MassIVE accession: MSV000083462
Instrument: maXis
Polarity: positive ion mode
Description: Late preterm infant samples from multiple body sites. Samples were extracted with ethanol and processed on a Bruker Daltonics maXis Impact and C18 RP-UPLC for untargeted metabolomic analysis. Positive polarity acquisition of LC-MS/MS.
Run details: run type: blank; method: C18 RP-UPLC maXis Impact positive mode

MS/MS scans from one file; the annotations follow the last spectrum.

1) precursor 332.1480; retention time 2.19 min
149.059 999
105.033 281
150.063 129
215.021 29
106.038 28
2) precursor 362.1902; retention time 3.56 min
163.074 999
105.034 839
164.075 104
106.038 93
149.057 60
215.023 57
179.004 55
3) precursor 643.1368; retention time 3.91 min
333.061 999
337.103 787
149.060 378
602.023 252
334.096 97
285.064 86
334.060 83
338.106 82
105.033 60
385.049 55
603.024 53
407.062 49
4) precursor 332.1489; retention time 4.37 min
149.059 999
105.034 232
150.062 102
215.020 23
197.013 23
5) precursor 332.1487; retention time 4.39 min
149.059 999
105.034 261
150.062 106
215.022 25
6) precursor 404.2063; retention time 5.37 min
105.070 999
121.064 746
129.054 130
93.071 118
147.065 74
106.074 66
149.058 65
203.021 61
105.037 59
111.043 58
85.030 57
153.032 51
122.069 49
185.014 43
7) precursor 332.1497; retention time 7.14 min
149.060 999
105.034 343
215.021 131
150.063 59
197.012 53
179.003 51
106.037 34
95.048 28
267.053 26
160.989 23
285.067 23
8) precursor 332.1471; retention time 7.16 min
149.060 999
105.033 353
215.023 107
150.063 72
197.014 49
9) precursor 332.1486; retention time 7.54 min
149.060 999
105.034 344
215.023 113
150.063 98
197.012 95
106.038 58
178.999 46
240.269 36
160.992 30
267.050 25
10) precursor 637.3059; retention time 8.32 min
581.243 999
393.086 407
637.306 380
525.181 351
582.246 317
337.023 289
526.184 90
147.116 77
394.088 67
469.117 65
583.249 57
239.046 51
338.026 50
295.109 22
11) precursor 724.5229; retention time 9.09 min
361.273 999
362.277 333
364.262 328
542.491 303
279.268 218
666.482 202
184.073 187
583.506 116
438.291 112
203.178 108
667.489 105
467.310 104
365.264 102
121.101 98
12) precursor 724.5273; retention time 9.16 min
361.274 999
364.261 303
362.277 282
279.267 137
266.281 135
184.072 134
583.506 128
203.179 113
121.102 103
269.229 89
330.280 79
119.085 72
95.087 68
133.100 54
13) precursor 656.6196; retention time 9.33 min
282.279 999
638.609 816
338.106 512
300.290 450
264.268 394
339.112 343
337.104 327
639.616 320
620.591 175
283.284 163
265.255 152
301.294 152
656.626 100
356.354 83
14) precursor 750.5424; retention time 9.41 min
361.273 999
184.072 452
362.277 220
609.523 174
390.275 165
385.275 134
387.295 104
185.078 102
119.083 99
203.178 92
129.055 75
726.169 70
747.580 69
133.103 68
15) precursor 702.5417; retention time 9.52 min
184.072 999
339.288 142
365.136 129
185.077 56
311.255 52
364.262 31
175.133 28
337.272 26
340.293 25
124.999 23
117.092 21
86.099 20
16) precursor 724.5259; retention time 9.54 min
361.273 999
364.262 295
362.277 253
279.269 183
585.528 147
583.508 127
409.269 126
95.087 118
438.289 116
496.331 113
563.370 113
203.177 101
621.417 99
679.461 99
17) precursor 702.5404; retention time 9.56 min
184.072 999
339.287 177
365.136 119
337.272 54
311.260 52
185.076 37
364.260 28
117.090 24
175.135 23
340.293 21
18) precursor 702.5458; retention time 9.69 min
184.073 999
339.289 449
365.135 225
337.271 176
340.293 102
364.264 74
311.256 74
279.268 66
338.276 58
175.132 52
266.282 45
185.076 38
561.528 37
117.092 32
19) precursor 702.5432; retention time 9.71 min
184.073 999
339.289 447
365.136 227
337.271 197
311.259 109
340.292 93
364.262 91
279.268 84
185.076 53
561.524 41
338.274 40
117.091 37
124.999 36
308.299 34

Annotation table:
1 (332.1480): [M+NH4]+ of C18H18O5: Diethylene glycol dibenzoate, O=C(OCCOCCOC(=O)c1ccccc1)c1ccccc1.
Assigned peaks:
  m/z 105.033 C7H5O+ benzoyl
  m/z 149.059 C9H9O2+ (*CCOC(=O)c1ccccc1)
Structure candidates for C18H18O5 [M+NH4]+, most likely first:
  Diethylene glycol dibenzoate, O=C(OCCOCCOC(=O)c1ccccc1)c1ccccc1: 0.97
  other: 0.03
2 (362.1902): Unassigned.
3 (643.1368): The ion is C24H28N8NaO8S2+. Confidence 0.98.
Assigned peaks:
  m/z 105.033 C7H5O+
4 (332.1489): [M+NH4]+ of C18H18O5: Diethylene glycol dibenzoate, O=C(OCCOCCOC(=O)c1ccccc1)c1ccccc1.
Assigned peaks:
  m/z 105.034 C7H5O+ benzoyl
  m/z 149.059 C9H9O2+ (*CCOC(=O)c1ccccc1)
Structure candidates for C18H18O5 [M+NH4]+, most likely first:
  Diethylene glycol dibenzoate, O=C(OCCOCCOC(=O)c1ccccc1)c1ccccc1: 0.97
  other: 0.03
5 (332.1487): [M+NH4]+ of C18H18O5: Diethylene glycol dibenzoate, O=C(OCCOCCOC(=O)c1ccccc1)c1ccccc1. Confidence 0.97.
Assigned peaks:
  m/z 105.034 C7H5O+ benzoyl
  m/z 149.059 C9H9O2+ (*CCOC(=O)c1ccccc1)
Structure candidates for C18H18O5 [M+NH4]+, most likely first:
  Diethylene glycol dibenzoate, O=C(OCCOCCOC(=O)c1ccccc1)c1ccccc1: 0.97
  other: 0.03
6 (404.2063): C22H30NO6+; most likely C22H26O6 as [M+NH4]+. No structure assigned. Confidence 0.94.
Assigned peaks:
  m/z 85.030 C4H5O2+
  m/z 93.071 C7H9+
  m/z 105.070 C8H9+
  m/z 111.043 C6H7O2+
  m/z 121.064 C8H9O+
  m/z 129.054 C6H9O3+
  m/z 147.065 C6H11O4+
Structure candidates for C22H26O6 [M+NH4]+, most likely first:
  Cc1ccc(C2OC3COC(c4ccc(C)cc4)OC3C(C(O)CO)O2)cc1: 0.47
  Cc1ccc(C2OCC(C(O)C(O)C3COC(c4ccc(C)cc4)O3)O2)cc1: 0.09
  Cc1ccccc1C1OC2COC(c3ccccc3C)OC2C(C(O)CO)O1: 0.04
  Cc1ccc(C2OCC(C3OC(c4ccc(C)cc4)OC3C(O)CO)O2)cc1: 0.03
  other: 0.37
7 (332.1497): [M+NH4]+ of C18H18O5: Diethylene glycol dibenzoate, O=C(OCCOCCOC(=O)c1ccccc1)c1ccccc1. Class: Benzene and substituted derivatives. Confidence 0.95.
Assigned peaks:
  m/z 105.034 C7H5O+ benzoyl
  m/z 149.060 C9H9O2+ (*CCOC(=O)c1ccccc1)
Structure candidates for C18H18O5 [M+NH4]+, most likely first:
  Diethylene glycol dibenzoate, O=C(OCCOCCOC(=O)c1ccccc1)c1ccccc1: 0.95
  other: 0.05
8 (332.1471): [M+NH4]+ of C18H18O5: Diethylene glycol dibenzoate, O=C(OCCOCCOC(=O)c1ccccc1)c1ccccc1. Class: Benzene and substituted derivatives. Confidence 0.97.
Assigned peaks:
  m/z 105.033 C7H5O+ benzoyl
  m/z 149.060 C9H9O2+ (*CCOC(=O)c1ccccc1)
Structure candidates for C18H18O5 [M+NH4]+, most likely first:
  Diethylene glycol dibenzoate, O=C(OCCOCCOC(=O)c1ccccc1)c1ccccc1: 0.97
  other: 0.03
9 (332.1486): [M+NH4]+ of C18H18O5: Diethylene glycol dibenzoate, O=C(OCCOCCOC(=O)c1ccccc1)c1ccccc1.
Assigned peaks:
  m/z 105.034 C7H5O+ benzoyl
  m/z 149.060 C9H9O2+ (*CCOC(=O)c1ccccc1)
Structure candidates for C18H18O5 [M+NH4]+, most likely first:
  Diethylene glycol dibenzoate, O=C(OCCOCCOC(=O)c1ccccc1)c1ccccc1: 0.95
  other: 0.05
10 (637.3059): No annotation.
11 (724.5229): The ion is C41H75NO7P+. Class: Glycerophospholipids. Confidence 0.99.
Assigned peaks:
  m/z 121.101 C9H13+
  m/z 184.073 C5H15NO4P+
  m/z 203.178 C15H23+
  m/z 279.268 C19H35O+
  m/z 361.273 C23H37O3+
  m/z 467.310 C23H48O7P+
  m/z 583.506 C39H67O3+
  m/z 666.482 C38H69NO6P+ loss of C3H6O
12 (724.5273): The ion is C41H75NO7P+.
Assigned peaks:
  m/z 95.087 C7H11+
  m/z 119.085 C9H11+
  m/z 121.102 C9H13+
  m/z 133.100 C10H13+
  m/z 184.072 C5H15NO4P+
  m/z 203.179 C15H23+
  m/z 269.229 C20H29+
  m/z 279.267 C19H35O+
  m/z 330.280 C22H36NO+
  m/z 361.274 C23H37O3+
  m/z 583.506 C39H67O3+
13 (656.6196): C40H82NO5+; most likely C40H81NO5 as [M+H]+. No structure assigned. Class: Sphingolipids. Confidence 0.98.
Assigned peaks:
  m/z 264.268 C18H34N+
  m/z 265.255 C18H33O+
  m/z 282.279 C18H36NO+
  m/z 300.290 C18H38NO2+
  m/z 356.354 C22H46NO2+
  m/z 638.609 C40H80NO4+ loss of H2O
  m/z 656.626 C40H82NO5+ precursor
14 (750.5424): The ion is C43H77NO7P+. Class: Glycerophospholipids.
Assigned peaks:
  m/z 129.055 C6H9O3+
  m/z 133.103 C10H13+
  m/z 184.072 C5H15NO4P+
  m/z 203.178 C15H23+
  m/z 361.273 C23H37O3+
  m/z 390.275 C20H41NO4P+
15 (702.5417): The ion is C39H77NO7P+.
Assigned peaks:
  m/z 184.072 C5H15NO4P+
  m/z 339.288 C21H39O3+
16 (724.5259): The ion is C39H76NNaO7P+. Class: Glycerophospholipids. This ion alone may not settle the call. Confidence 0.94.
Assigned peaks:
  m/z 95.087 C7H11+
  m/z 409.269 C20H42O6P+
  m/z 583.508 C37H68NaO3+
  m/z 585.528 C37H70NaO3+
  m/z 679.461 C37H69NaO7P+ loss of C2H7N
17 (702.5404): The ion is C39H77NO7P+. Class: Glycerophospholipids.
Assigned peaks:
  m/z 184.072 C5H15NO4P+
  m/z 311.260 C19H35O3+
  m/z 337.272 C21H37O3+
  m/z 339.287 C21H39O3+
18 (702.5458): The ion is C39H77NO7P+. Confidence 0.96.
Assigned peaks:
  m/z 175.132 C9H19O3+
  m/z 184.073 C5H15NO4P+
  m/z 266.282 C18H36N+
  m/z 279.268 C19H35O+
  m/z 311.256 C19H35O3+
  m/z 337.271 C21H37O3+
  m/z 339.289 C21H39O3+
19 (702.5432): The ion is C39H77NO7P+. Confidence 0.96.
Assigned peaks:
  m/z 184.073 C5H15NO4P+
  m/z 279.268 C19H35O+
  m/z 311.259 C19H35O3+
  m/z 337.271 C21H37O3+
  m/z 339.289 C21H39O3+
  m/z 561.524 C37H69O3+
